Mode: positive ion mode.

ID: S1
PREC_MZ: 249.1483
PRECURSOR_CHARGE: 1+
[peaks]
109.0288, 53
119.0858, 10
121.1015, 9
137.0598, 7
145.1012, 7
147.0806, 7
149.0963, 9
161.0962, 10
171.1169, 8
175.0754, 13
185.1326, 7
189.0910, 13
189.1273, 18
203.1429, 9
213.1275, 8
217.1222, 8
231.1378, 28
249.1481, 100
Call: Likely formula C15H20O3 ([M+H]+, ion C15H21O3+). Elutes at 431 s.
Peak assignments: 249.1481: precursor | 231.1378: C15H19O2+ loss of H2O | 217.1222: C14H17O2+ loss of CH4O | 213.1275: C15H17O+ loss of 2 H2O | 203.1429: C14H19O+ loss of CH2O2 | 189.1273: C13H17O+ loss of C2H4O2 | 189.0910: C12H13O2+ loss of C3H8O | 185.1326: C14H17+ loss of CH2O2 + H2O | 175.0754: C11H11O2+ loss of C4H10O | 171.1169: C13H15+ loss of C2H6O3 | 161.0962: C11H13O+ loss of C4H8O2 | 149.0963: C10H13O+ | 147.0806: C10H11O+ | 145.1012: C11H13+ | 137.0598: C8H9O2+ | 119.0858: C9H11+ | 109.0288: C6H5O2+

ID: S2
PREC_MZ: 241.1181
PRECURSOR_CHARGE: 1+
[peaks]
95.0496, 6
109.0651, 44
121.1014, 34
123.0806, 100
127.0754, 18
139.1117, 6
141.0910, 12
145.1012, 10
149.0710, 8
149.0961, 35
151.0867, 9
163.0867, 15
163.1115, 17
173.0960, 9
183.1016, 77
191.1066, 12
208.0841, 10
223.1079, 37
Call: Likely formula C11H16N2O4 ([M+H]+, ion C11H17N2O4+). Elutes at 432 s.
Peak assignments: 223.1079: C11H15N2O3+ loss of H2O | 183.1016: C10H15O3+ loss of CH2N2O | 163.0867: C9H11N2O+ loss of C2H6O3 | 151.0867: C8H11N2O+ loss of C3H6O3 | 149.0961: C10H13O+ loss of CH4N2O3 | 149.0710: C8H9N2O+ loss of C3H8O3 | 141.0910: C8H13O2+ | 139.1117: C9H15O+ | 127.0754: C7H11O2+ | 123.0806: C8H11O+ | 109.0651: C7H9O+ | 95.0496: C6H7O+

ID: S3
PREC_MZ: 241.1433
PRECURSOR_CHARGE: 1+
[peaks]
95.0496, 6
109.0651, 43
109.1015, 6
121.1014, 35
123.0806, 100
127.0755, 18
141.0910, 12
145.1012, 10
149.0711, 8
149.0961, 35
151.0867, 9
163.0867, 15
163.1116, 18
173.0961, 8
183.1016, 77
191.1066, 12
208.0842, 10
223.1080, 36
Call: The ion is C13H21O4+. Elutes at 431 s.
Peak assignments: 191.1066: C12H15O2+ loss of CH6O2 | 183.1016: C10H15O3+ loss of C3H6O | 173.0961: C12H13O+ loss of CH8O3 | 163.1116: C11H15O+ loss of C2H6O3 | 149.0961: C10H13O+ loss of C3H8O3 | 145.1012: C11H13+ loss of C2H8O4 | 141.0910: C8H13O2+ | 127.0755: C7H11O2+ | 123.0806: C8H11O+ | 109.1015: C8H13+ | 109.0651: C7H9O+ | 95.0496: C6H7O+

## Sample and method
Source given for the study: environmental samples
MS platform: Q Exactive
Extract: PPL solid-phase extraction
Material: seawater dissolved organic matter
Project: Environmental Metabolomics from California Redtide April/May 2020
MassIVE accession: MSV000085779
